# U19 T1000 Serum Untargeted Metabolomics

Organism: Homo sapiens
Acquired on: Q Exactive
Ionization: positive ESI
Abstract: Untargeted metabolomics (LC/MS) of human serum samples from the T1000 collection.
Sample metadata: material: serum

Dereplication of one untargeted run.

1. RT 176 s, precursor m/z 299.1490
264.3078:86 165.0762:133[C6H13O5+] 159.1472:59 147.0657:264[C6H11O4+] 136.0840:112 135.0808:999[C9H11O+] 129.0548:441[C6H9O3+] 126.1278:66 124.0868:65 119.0857:139[C9H11+] 111.0441:276[C6H7O2+] 107.0857:494[C8H11+] 103.0392:65[C4H7O3+] 99.0441:88[C5H7O2+] 89.0598:113[C4H9O2+] 87.0442:73[C4H7O2+] 85.0286:210[C4H5O2+] 83.0493:295[C5H7O+] 71.0495:97[C4H7O+] 70.0372:75 69.0338:907[C4H5O+] 57.0341:91[C3H5O+]
ID: Likely formula C15H22O6 ([M+H]+, ion C15H23O6+).
Possible structures for C15H22O6 [M+H]+ (probability): Cc1ccc(C2OCC(O)C(C(O)C(O)CO)O2)cc1C 0.14 | Cc1ccc(C2OC(CO)C(O)C(C(O)CO)O2)cc1C 0.11 | Cc1ccc(C2OCC(O)C(C(O)C(O)CO)O2)c(C)c1 0.05 | none of these 0.70

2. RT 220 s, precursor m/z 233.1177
233.1182:999[C14H17O3+ precursor] 210.9514:57 205.1230:60[C13H17O2+] 205.0863:162[C12H13O3+] 159.0807:86[C11H11O+] 151.0327:135 135.0809:135[C9H11O+] 133.0654:45[C9H9O+] 111.0444:83[C6H7O2+] 107.0493:90[C7H7O+] 96.9220:52 81.0702:44[C6H9+] 80.0158:36 78.9193:43
ID: Ion formula C14H17O3+; adduct and structure open.

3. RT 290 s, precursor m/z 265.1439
234.1205:138 233.1173:881[C14H17O3+] 224.0915:169 220.0992:60 206.1259:65 205.1227:999[C13H17O2+] 196.0615:128 150.0633:110 149.0600:716[C9H9O2+] 140.9532:48 136.0686:53 128.9538:681 121.0289:75[C7H5O2+] 95.0861:66[C7H11+] 91.8911:112 57.0704:42[C4H9+]
ID: Likely formula C15H20O4 ([M+H]+, ion C15H21O4+).
Possible structures for C15H20O4 [M+H]+ (probability): methyl 6-(4-ethoxyphenyl)-6-oxohexanoate, CCOc1ccc(C(=O)CCCCC(=O)OC)cc1 0.07 | CCOc1ccc(C(=O)CC(C)CC(=O)OC)cc1 (in silico) 0.04 | none of these 0.89

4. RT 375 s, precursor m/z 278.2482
278.2481:390[C18H32NO+ precursor] 263.2372:138 260.2375:73[C18H30N+] 198.1492:95 155.1433:78[C10H19O+] 152.1436:259[C10H18N+] 149.0237:89 135.1169:85[C10H15+] 127.1121:563[C8H15O+] 109.1014:305[C8H13+] 107.0857:79[C8H11+] 97.1013:105[C7H13+] 95.0857:284[C7H11+] 90.9767:243 83.0858:98[C6H11+] 81.0702:301[C6H9+] 80.9481:175 69.0703:95[C5H9+] 67.0546:214[C5H7+] 64.9778:94 57.0704:999[C4H9+] 57.0340:88[C3H5O+]
ID: Tentative composition C18H32NO+.

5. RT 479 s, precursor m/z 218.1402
218.1404:290[C11H16N5+ precursor] 202.1092:430[C10H12N5+] 201.1141:130[C11H13N4+] 179.0933:264 178.1091:999[C8H12N5+] 177.1138:376 176.0936:278[C8H10N5+] 175.0984:183[C9H11N4+] 161.0824:387[C8H9N4+] 160.0873:122[C9H10N3+] 149.0827:179[C7H9N4+] 137.0826:413[C6H9N4+] 136.0873:296[C7H10N3+] 135.0671:192[C6H7N4+] 124.0874:112[C6H10N3+] 122.0718:163[C6H8N3+] 112.0873:156[C5H10N3+] 110.0716:220[C5H8N3+] 109.0765:177[C6H9N2+] 95.0607:143[C5H7N2+] 83.0606:134[C4H7N2+] 81.0450:145[C4H5N2+]
ID: Tentative composition C11H16N5+. Another ion of the same compound would help confirm this.
